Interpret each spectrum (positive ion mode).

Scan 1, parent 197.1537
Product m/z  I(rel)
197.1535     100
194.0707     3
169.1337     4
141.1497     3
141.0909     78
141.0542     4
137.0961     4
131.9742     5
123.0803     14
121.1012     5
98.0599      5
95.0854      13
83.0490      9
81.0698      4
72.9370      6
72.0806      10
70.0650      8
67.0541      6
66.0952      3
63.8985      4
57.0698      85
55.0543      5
C12H21O2+; most likely C12H20O2 as [M+H]+. No structure assigned. RT 14.4 min.
Chance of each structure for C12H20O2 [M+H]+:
2-tert-butyl-5,5-dimethylcyclohexane-1,3-dione, CC1(C)CC(=O)C(C(C)(C)C)C(=O)C1 0.49
CC1CC(=O)C(=CO)CC1C(C)(C)C 0.08
something else 0.43
Peak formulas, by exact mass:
m/z 197.1535 C12H21O2+ (precursor)
m/z 141.0909 C8H13O2+ (loss of C4H8)
m/z 137.0961 C9H13O+ (loss of C3H8O)
m/z 123.0803 C8H11O+ (loss of C4H10O)
m/z 121.1012 C9H13+ (loss of C3H8O2)
m/z 95.0854 C7H11+ (loss of C5H10O2)
m/z 83.0490 C5H7O+ (loss of C7H14O)
m/z 81.0698 C6H9+ (loss of C6H12O2)
m/z 67.0541 C5H7+ (loss of C7H14O2)
m/z 57.0698 C4H9+ (loss of C8H12O2)
m/z 55.0543 C4H7+ (loss of C8H14O2)

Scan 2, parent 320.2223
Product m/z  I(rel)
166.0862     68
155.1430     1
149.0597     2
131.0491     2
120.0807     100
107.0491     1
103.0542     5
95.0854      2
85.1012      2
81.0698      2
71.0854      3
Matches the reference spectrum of Phe-C10:0. Formula C19H29NO3, ion [M+H]+, structure CCCCCCCCCC(=O)NC(Cc1ccccc1)C(=O)O. A positional isomer or stereoisomer could give the same spectrum. RT 14.7 min.
Peak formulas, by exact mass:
m/z 166.0862 C9H12NO2+ (loss of C10H18O)
m/z 155.1430 C10H19O+ (loss of C9H11NO2)
m/z 149.0597 C9H9O2+ (loss of C10H21NO)
m/z 131.0491 C9H7O+ (loss of C10H23NO2)
m/z 120.0807 C8H10N+ phenylalanine immonium
m/z 107.0491 C7H7O+
m/z 103.0542 C8H7+
m/z 95.0854 C7H11+
m/z 85.1012 C6H13+
m/z 81.0698 C6H9+
m/z 71.0854 C5H11+

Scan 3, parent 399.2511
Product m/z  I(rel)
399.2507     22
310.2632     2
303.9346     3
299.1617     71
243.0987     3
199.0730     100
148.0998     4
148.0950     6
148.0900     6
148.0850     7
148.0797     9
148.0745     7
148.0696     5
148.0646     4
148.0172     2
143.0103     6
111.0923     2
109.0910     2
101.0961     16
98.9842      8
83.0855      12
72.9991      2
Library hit: Tri(butoxyethyl)phosphate; C18H39O7P; [M+H]+; O(CCCC)CCOP(=O)(OCCOCCCC)OCCOCCCC. No standard was run, so an isomer is possible. RT 14.9 min.
Peak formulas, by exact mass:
m/z 399.2507 C18H40O7P+ (precursor)
m/z 299.1617 C12H28O6P+ (loss of C6H12O)
m/z 243.0987 C8H20O6P+ (loss of C10H20O)
m/z 199.0730 C6H16O5P+
m/z 143.0103 C2H8O5P+
m/z 101.0961 C6H13O+
m/z 98.9842 H4O4P+
m/z 83.0855 C6H11+

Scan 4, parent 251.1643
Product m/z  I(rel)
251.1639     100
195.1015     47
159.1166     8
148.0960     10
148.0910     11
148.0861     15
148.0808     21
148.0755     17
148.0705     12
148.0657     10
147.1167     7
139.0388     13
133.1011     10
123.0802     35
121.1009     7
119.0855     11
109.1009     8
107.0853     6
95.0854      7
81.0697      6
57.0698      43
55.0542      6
C15H23O3+; most likely C15H22O3 as [M+H]+. No structure assigned. RT 14.4 min.
Chance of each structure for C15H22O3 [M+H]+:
3,5-Di-Tert-Butyl-4-Hydroxybenzoic Acid, CC(C)(C)c1cc(C(=O)O)cc(C(C)(C)C)c1O 0.26
something else 0.74
Peak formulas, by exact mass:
m/z 251.1639 C15H23O3+ (precursor)
m/z 195.1015 C11H15O3+ (loss of C4H8)
m/z 159.1166 C12H15+ (loss of C3H8O3)
m/z 147.1167 C11H15+ (loss of C4H8O3)
m/z 139.0388 C7H7O3+ (loss of C8H16)
m/z 133.1011 C10H13+ (loss of C5H10O3)
m/z 123.0802 C8H11O+ (loss of C7H12O2)
m/z 121.1009 C9H13+ (loss of C6H10O3)
m/z 119.0855 C9H11+ (loss of C6H12O3)
m/z 109.1009 C8H13+ (loss of C7H10O3)
m/z 107.0853 C8H11+ (loss of C7H12O3)
m/z 95.0854 C7H11+ (loss of C8H12O3)
m/z 81.0697 C6H9+ (loss of C9H14O3)
m/z 57.0698 C4H9+ (loss of C11H14O3)
m/z 55.0542 C4H7+ (loss of C11H16O3)

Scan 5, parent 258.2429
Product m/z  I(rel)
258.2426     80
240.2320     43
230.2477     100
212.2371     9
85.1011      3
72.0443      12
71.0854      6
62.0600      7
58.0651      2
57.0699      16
C15H32NO2+; most likely C15H31NO2 as [M+H]+. No structure assigned. Class: Carboxylic acids and derivatives. RT 14.9 min.
Chance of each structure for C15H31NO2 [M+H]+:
CCCCCCCCCCCCN(C=O)CCO (in silico) 0.20
something else 0.80
Peak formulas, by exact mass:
m/z 258.2426 C15H32NO2+ (precursor)
m/z 240.2320 C15H30NO+ (loss of H2O)
m/z 230.2477 C14H32NO+ (loss of CO)
m/z 212.2371 C14H30N+ (loss of CH2O2)
m/z 72.0443 C3H6NO+ (loss of C12H26O)
m/z 71.0854 C5H11+ (loss of C10H21NO2)
m/z 62.0600 C2H8NO+ (loss of C13H24O)
m/z 57.0699 C4H9+

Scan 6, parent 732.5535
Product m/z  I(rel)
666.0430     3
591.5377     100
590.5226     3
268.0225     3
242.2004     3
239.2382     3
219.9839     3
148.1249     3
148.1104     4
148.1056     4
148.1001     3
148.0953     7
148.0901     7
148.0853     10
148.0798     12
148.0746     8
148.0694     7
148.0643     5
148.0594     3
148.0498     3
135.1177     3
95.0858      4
[M+H]+ of PE 35:1, C40H78NO8P (rule-based lipid annotation). RT 14.7 min.
Peak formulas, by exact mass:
m/z 95.0858 C7H11+

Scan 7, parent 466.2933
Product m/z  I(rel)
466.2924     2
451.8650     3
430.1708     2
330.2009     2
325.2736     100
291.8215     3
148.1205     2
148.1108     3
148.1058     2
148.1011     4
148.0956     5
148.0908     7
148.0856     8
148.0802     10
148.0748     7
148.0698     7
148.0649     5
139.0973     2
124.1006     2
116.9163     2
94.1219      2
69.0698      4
Fragments are those of a lysophosphatidylethanolamine. Mass fits LPE 17:1, C22H44NO7P, as [M+H]+. RT 14.7 min.
Peak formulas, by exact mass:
m/z 466.2924 C22H45NO7P+ (precursor)
m/z 325.2736 C20H37O3+ (loss of C2H8NO4P)
m/z 69.0698 C5H9+

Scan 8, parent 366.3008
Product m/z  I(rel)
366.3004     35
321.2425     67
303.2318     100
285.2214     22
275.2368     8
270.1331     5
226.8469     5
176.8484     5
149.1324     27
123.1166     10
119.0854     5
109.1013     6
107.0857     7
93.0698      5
The ion is C22H40NO3+. Class: Prenol lipids. RT 14.7 min.
Peak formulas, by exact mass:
m/z 366.3004 C22H40NO3+ (precursor)
m/z 321.2425 C20H33O3+ (loss of C2H7N)
m/z 303.2318 C20H31O2+ (loss of C2H9NO)
m/z 285.2214 C20H29O+ (loss of C2H11NO2)
m/z 275.2368 C19H31O+ (loss of C3H9NO2)
m/z 149.1324 C11H17+
m/z 123.1166 C9H15+
m/z 119.0854 C9H11+
m/z 109.1013 C8H13+
m/z 107.0857 C8H11+
m/z 93.0698 C7H9+

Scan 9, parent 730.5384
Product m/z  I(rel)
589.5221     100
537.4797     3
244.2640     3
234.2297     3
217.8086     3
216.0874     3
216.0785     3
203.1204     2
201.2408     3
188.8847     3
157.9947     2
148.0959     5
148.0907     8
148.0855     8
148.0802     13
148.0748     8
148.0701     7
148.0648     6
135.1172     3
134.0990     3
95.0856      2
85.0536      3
Level 3: PE 35:2 | C40H76NO8P | [M+H]+. Sum composition; the individual chains are not resolved. RT 14.8 min.

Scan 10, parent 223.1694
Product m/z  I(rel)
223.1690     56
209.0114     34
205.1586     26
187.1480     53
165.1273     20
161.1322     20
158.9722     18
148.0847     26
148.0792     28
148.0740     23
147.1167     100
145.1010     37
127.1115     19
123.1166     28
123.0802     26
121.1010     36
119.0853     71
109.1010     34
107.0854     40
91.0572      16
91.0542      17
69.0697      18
The ion is C14H23O2+. RT 14.5 min.
Peak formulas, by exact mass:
m/z 223.1690 C14H23O2+ (precursor)
m/z 205.1586 C14H21O+ (loss of H2O)
m/z 187.1480 C14H19+ (loss of 2 H2O)
m/z 165.1273 C11H17O+ (loss of C3H6O)
m/z 161.1322 C12H17+ (loss of C2H6O2)
m/z 147.1167 C11H15+ (loss of C3H8O2)
m/z 145.1010 C11H13+ (loss of C3H10O2)
m/z 127.1115 C8H15O+ (loss of C6H8O)
m/z 123.1166 C9H15+ (loss of C5H8O2)
m/z 123.0802 C8H11O+ (loss of C6H12O)
m/z 121.1010 C9H13+ (loss of C5H10O2)
m/z 119.0853 C9H11+ (loss of C5H12O2)
m/z 109.1010 C8H13+ (loss of C6H10O2)
m/z 107.0854 C8H11+ (loss of C6H12O2)
m/z 91.0542 C7H7+ (loss of C7H16O2)
m/z 69.0697 C5H9+ (loss of C9H14O2)

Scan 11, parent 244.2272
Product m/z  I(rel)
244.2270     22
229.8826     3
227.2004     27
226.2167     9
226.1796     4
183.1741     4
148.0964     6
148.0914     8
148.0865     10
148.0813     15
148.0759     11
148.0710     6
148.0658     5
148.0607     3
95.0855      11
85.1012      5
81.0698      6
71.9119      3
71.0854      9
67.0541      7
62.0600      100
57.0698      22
N-acylethanolamine; NAE 12:0; C14H29NO2; [M+H]+. RT 14.4 min.
Peak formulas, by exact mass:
m/z 244.2270 C14H30NO2+ (precursor)
m/z 227.2004 C14H27O2+ (loss of NH3)
m/z 226.2167 C14H28NO+ (loss of H2O)
m/z 183.1741 C12H23O+ (loss of C2H7NO)
m/z 95.0855 C7H11+ (loss of C7H19NO2)
m/z 85.1012 C6H13+ (loss of C8H17NO2)
m/z 81.0698 C6H9+ (loss of C8H21NO2)
m/z 71.0854 C5H11+ (loss of C9H19NO2)
m/z 67.0541 C5H7+ (loss of C9H23NO2)
m/z 62.0600 C2H8NO+ (loss of C12H22O)
m/z 57.0698 C4H9+ (loss of C10H21NO2)

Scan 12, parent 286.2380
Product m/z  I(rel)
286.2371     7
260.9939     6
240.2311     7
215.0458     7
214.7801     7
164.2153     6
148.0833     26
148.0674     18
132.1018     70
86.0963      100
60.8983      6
C16H32NO3+; most likely C16H31NO3 as [M+H]+. No structure assigned. Class: Carboxylic acids and derivatives. RT 14.7 min.
Chance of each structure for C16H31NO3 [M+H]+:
Leu-C10:0, CCCCCCCCCC(=O)NC(CC(C)C)C(=O)O 0.22
something else 0.78
Peak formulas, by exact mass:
m/z 286.2371 C16H32NO3+ (precursor)
m/z 240.2311 C15H30NO+ (loss of CH2O2)
m/z 132.1018 C6H14NO2+ (loss of C10H18O)
m/z 86.0963 C5H12N+

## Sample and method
Species: Escherichia coli
Acquired on: Orbitrap Fusion Lumos
Preparation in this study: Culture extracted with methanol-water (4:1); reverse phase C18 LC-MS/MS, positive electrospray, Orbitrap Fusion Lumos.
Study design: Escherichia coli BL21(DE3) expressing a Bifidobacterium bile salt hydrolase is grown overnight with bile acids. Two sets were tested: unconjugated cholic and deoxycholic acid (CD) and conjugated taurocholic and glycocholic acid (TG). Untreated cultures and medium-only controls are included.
Material: bacterial culture
Extract: methanol-water (4:1)
Strain: BL21(DE3)
Treatment: cholic acid and deoxycholic acid
Genotype: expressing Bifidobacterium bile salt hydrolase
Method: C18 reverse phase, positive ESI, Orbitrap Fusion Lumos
Bile acid set: unconjugated (CD)
Title: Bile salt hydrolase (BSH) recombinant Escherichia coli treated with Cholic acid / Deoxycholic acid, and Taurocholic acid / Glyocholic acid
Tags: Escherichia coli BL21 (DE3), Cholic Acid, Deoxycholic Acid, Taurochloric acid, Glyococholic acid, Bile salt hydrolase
